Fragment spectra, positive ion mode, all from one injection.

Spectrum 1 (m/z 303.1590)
95.0861 26 C7H11+
121.1015 20 C9H13+
133.1013 22
145.1015 21
157.1016 22
159.1170 24 C12H15+
171.1171 21 C13H15+
173.0969 19
197.1328 24 C15H17+
211.1481 20 C16H19+ (loss of C2H4O4)
217.1222 27 C14H17O2+ (loss of C4H6O2)
239.1428 26
243.1378 40
245.1173 26 C15H17O3+ (loss of C3H6O)
257.1537 48 C17H21O2+ (loss of CH2O2)
285.1491 59 C18H21O3+ (loss of H2O)
285.1854 35
303.1596 100 C18H23O4+ precursor
Call: Ion formula C18H23O4+; adduct and structure open. Elutes at 532 s.

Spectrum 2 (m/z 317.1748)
93.0705 16 C7H9+
105.0701 17 C8H9+
119.0859 23 C9H11+
133.1014 17
143.0855 17 C11H11+
157.1012 17
159.1170 19 C12H15+
171.1165 22 C13H15+
197.1331 18 C15H17+
211.1124 16 C15H15O+
211.1480 20 C16H19+
239.1434 16 C17H19O+ (loss of C2H6O3)
253.1594 24 C18H21O+ (loss of CH2O2 + H2O)
257.1537 21 C17H21O2+ (loss of C2H4O2)
271.1701 41 C18H23O2+ (loss of CH2O2)
281.1543 21 C19H21O2+ (loss of 2 H2O)
299.1649 45 C19H23O3+ (loss of H2O)
317.1751 100 C19H25O4+ precursor
Call: C19H25O4+; most likely C19H24O4 as [M+H]+. No structure assigned. Elutes at 532 s.

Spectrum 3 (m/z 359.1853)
81.0707 15 C6H9+
95.0860 15 C7H11+
107.0860 18 C8H11+
109.0652 16 C7H9O+
119.0856 19 C9H11+
133.1014 18
145.1014 16
147.1171 16 C11H15+
159.1170 17 C12H15+
185.1326 15 C14H17+
213.1283 15 C15H17O+
225.1282 15 C16H17O+
295.1698 18 C20H23O2+ (loss of CH2O2 + H2O)
299.1643 23 C19H23O3+ (loss of C2H4O2)
313.1801 23 C20H25O3+ (loss of CH2O2)
341.1754 30 C21H25O4+ (loss of H2O)
341.2117 21
359.1847 100 C21H27O5+ precursor
Call: Ion formula C21H27O5+; adduct and structure open. Elutes at 533 s.

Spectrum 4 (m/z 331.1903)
109.1015 39 C8H13+
111.1172 34 C8H15+
119.0858 17 C9H11+
159.0806 38 C11H11O+
171.1169 17 C13H15+
183.1172 18 C14H15+
185.0961 23 C13H13O+
203.0705 17 C12H11O3+
225.1638 21 C17H21+
229.1218 15
267.1746 18 C19H23O+ (loss of CH2O2 + H2O)
269.1897 21
271.1696 18 C18H23O2+ (loss of C2H4O2)
285.1493 15 C18H21O3+ (loss of C2H6O)
285.1854 29 C19H25O2+ (loss of CH2O2)
295.1697 15 C20H23O2+ (loss of 2 H2O)
313.1801 46 C20H25O3+ (loss of H2O)
331.1906 100 C20H27O4+ precursor
Call: Ion formula C20H27O4+; adduct and structure open. Elutes at 536 s.

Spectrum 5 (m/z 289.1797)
107.0857 15 C8H11+
119.0858 16 C9H11+
121.1015 19 C9H13+
145.1012 20
157.1009 15
171.1166 20 C13H15+
173.0963 21
183.1171 15 C14H15+
185.1328 16 C14H17+
187.1120 21 C13H15O+
201.1275 16 C14H17O+ (loss of C4H8O2)
229.1226 20 C15H17O2+ (loss of C3H8O)
229.1589 18 C16H21O+ (loss of C2H4O2)
243.1378 25 C16H19O2+ (loss of C2H6O)
243.1744 32 C17H23O+ (loss of CH2O2)
271.1336 22
271.1694 53 C18H23O2+ (loss of H2O)
289.1798 100 C18H25O3+ precursor
Call: Ion formula C18H25O3+; adduct and structure open. Elutes at 536 s.

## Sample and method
Source given for the study: environmental samples
Acquired on: Q Exactive
Preparation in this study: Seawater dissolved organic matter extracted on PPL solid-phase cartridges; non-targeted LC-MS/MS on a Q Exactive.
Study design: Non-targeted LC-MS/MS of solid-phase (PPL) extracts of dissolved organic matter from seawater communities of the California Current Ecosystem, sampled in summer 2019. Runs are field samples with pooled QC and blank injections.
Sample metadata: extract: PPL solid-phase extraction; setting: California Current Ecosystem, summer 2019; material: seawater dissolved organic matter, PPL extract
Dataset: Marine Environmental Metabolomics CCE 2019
